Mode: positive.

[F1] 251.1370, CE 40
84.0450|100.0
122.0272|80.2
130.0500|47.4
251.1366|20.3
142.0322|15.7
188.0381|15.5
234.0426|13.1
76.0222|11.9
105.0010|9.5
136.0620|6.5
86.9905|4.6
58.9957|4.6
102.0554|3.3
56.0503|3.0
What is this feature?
Ion formula C11H20N2NaO3+; adduct and structure open. This ion alone may not settle the call. It comes off at 2.1 min.
Peak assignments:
  m/z 251.1366 C11H20N2NaO3+ (precursor)
  m/z 130.0500 C5H8NO3+ loss of C6H12NNa
  m/z 84.0450 C4H6NO+ loss of C7H14NNaO2

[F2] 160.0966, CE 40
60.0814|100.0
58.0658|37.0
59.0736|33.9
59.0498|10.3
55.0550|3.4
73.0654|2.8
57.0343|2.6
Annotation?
Ion formula C7H14NO3+; adduct and structure open. It comes off at 2.3 min.
Chance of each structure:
  C[N+](C)(C)C(C=O)CC(=O)O as [M]+ (in silico) 6%
  C[N+](C)(C)C(CC=O)C(=O)O as [M]+ (in silico) 5%
  C[N+](C)(C)CCC(=O)C(=O)O as [M]+ (in silico) 4%
  3-Dehydrocarnitine, C[N+](C)(C)CC(=O)CC(=O)[O-] as [M+H]+ 3%
  something else 82%
Peak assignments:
  m/z 60.0814 C3H10N+ loss of C4H4O3
  m/z 59.0498 C3H7O+ loss of C4H7NO2
  m/z 58.0658 C3H8N+ loss of C4H6O3

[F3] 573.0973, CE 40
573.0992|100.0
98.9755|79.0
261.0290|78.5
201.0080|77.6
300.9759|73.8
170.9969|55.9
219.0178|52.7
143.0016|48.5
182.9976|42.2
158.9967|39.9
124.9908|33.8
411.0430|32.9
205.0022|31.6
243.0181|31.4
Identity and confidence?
No confident match or formula. It comes off at 2.2 min.

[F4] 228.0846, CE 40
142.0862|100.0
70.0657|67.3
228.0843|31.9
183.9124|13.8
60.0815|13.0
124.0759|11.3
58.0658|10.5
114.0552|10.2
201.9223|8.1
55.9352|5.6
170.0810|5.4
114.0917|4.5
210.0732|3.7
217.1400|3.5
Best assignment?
Ion formula C8H15NNaO5+; adduct and structure open. This ion alone may not settle the call. It comes off at 2.2 min.
Peak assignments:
  m/z 228.0843 C8H15NNaO5+ (precursor)
  m/z 170.0810 C8H12NO3+ loss of H3NaO2
  m/z 142.0862 C7H12NO2+ loss of CH3NaO3
  m/z 124.0759 C7H10NO+ loss of CH5NaO4
  m/z 114.0917 C6H12NO+ loss of C2H3NaO4
  m/z 114.0552 C5H8NO2+ loss of C3H7NaO3
  m/z 70.0657 C4H8N+ loss of C4H7NaO5
  m/z 60.0815 C3H10N+ loss of C5H5NaO5
  m/z 58.0658 C3H8N+ loss of C5H7NaO5

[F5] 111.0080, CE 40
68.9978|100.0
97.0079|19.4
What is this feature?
Ion formula C5H3O3+; adduct and structure open. This ion alone may not settle the call. It comes off at 2.1 min.
Peak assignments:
  m/z 68.9978 C3HO2+ loss of C2H2O

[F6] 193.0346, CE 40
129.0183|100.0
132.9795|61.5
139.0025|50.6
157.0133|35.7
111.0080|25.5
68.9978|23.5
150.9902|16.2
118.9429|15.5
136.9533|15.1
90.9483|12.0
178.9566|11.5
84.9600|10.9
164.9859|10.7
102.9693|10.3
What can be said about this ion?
Ion C6H9O7+, likely [M+H]+ of C6H8O7; structure open. It comes off at 2.2 min.
Chance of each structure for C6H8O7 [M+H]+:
  Citric acid, O=C(O)CC(O)(CC(=O)O)C(=O)O 26%
  2-(dioxiran-3-ylmethyl)-2-hydroxybutanedioic acid, O=C(O)CC(O)(CC1OO1)C(=O)O 4%
  something else 70%
Peak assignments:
  m/z 157.0133 C6H5O5+ loss of 2 H2O
  m/z 129.0183 C5H5O4+ loss of CH2O2 + H2O
  m/z 111.0080 C5H3O3+ loss of CH6O4
  m/z 68.9978 C3HO2+ loss of C3H8O5

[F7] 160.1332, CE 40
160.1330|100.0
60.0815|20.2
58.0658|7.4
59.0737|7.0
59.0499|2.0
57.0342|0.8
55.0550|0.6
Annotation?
Ion formula C8H18NO2+; adduct and structure open. It comes off at 2.2 min.
Peak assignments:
  m/z 160.1330 C8H18NO2+ (precursor)
  m/z 60.0815 C3H10N+ loss of C5H8O2
  m/z 59.0499 C3H7O+ loss of C5H11NO
  m/z 58.0658 C3H8N+ loss of C5H10O2

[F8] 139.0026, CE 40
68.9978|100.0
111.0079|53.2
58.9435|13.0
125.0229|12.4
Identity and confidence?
Ion formula C6H3O4+; adduct and structure open. It comes off at 2.2 min.
Peak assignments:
  m/z 111.0079 C5H3O3+ loss of CO
  m/z 68.9978 C3HO2+ loss of C3H2O2

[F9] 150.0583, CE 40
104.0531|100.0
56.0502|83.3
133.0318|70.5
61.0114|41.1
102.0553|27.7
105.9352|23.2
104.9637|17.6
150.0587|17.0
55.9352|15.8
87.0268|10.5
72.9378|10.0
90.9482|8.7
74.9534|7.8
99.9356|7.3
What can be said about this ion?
C5H11NO2S, [M+H]+: Methionine or an isomer (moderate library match). CSCCC(N)C(=O)O. It comes off at 2.1 min.
Peak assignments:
  m/z 150.0587 C5H12NO2S+ (precursor)
  m/z 133.0318 C5H9O2S+ loss of NH3
  m/z 104.0531 C4H10NS+ loss of CH2O2
  m/z 102.0553 C4H8NO2+ loss of CH4S
  m/z 87.0268 C4H7S+ loss of CH5NO2
  m/z 61.0114 C2H5S+ loss of C3H7NO2
  m/z 56.0502 C3H6N+ loss of C2H6O2S

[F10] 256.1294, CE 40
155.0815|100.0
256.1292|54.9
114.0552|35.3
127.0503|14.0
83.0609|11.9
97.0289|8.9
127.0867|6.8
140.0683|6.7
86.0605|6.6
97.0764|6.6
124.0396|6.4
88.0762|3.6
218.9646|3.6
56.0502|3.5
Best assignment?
Ion formula C11H18N3O4+; adduct and structure open. It comes off at 2.2 min.
Peak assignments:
  m/z 256.1292 C11H18N3O4+ (precursor)
  m/z 155.0815 C7H11N2O2+ loss of C4H7NO2
  m/z 127.0867 C6H11N2O+ loss of C5H7NO3
  m/z 127.0503 C5H7N2O2+ loss of C6H11NO2
  m/z 124.0396 C6H6NO2+ loss of C5H12N2O2
  m/z 114.0552 C5H8NO2+ loss of C6H10N2O2
  m/z 97.0764 C5H9N2+ loss of C6H9NO4
  m/z 97.0289 C5H5O2+ loss of C6H13N3O2
  m/z 86.0605 C4H8NO+ loss of C7H10N2O3
  m/z 83.0609 C4H7N2+ loss of C7H11NO4

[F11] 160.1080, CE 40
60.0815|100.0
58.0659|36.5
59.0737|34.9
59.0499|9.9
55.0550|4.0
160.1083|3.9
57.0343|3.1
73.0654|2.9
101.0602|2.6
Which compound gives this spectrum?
Ion formula C6H14N3O2+; adduct and structure open. It comes off at 2.2 min.
Peak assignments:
  m/z 160.1083 C6H14N3O2+ (precursor)
  m/z 60.0815 C3H10N+ loss of C3H4N2O2
  m/z 59.0499 C3H7O+ loss of C3H7N3O
  m/z 58.0659 C3H8N+ loss of C3H6N2O2
  m/z 55.0550 C4H7+ loss of C2H7N3O2

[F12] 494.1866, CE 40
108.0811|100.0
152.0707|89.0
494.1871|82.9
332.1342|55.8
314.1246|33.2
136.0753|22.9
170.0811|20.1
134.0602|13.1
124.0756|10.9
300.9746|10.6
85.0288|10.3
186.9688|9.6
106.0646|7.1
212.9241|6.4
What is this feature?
Ion C20H32NO13+, likely [M+H]+ of C20H31NO13; structure open. It comes off at 2.0 min.
Chance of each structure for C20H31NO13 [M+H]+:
  Cc1ncc(COC2OC(CO)C(OC3OC(CO)C(O)C(O)C3O)C(O)C2O)c(CO)c1O 9%
  Cc1ncc(COC2(COC3(CO)OC(CO)C(O)C3O)OC(CO)C(O)C2O)c(CO)c1O 6%
  Cc1ncc(CO)c(COC2OC(COC3OC(CO)C(O)C(O)C3O)C(O)C(O)C2O)c1O 5%
  Cc1ncc(COC2OC(CO)C(O)C(O)C2O)c(COC2OC(CO)C(O)C(O)C2O)c1O (in silico) 5%
  something else 75%
Peak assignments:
  m/z 494.1871 C20H32NO13+ (precursor)
  m/z 332.1342 C14H22NO8+ loss of C6H10O5
  m/z 314.1246 C14H20NO7+ loss of C6H12O6
  m/z 170.0811 C8H12NO3+
  m/z 152.0707 C8H10NO2+
  m/z 136.0753 C8H10NO+
  m/z 134.0602 C8H8NO+
  m/z 124.0756 C7H10NO+
  m/z 108.0811 C7H10N+
  m/z 106.0646 C7H8N+
  m/z 85.0288 C4H5O2+

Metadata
Organism or sample type: Triticum aestivum
Instrument: Thermo Q Exactive HF-X Orbitrap
Strain: Zhoumai 22
Material: grain
Method: positive polarity, C18
Extract: 80% methanol
Sample: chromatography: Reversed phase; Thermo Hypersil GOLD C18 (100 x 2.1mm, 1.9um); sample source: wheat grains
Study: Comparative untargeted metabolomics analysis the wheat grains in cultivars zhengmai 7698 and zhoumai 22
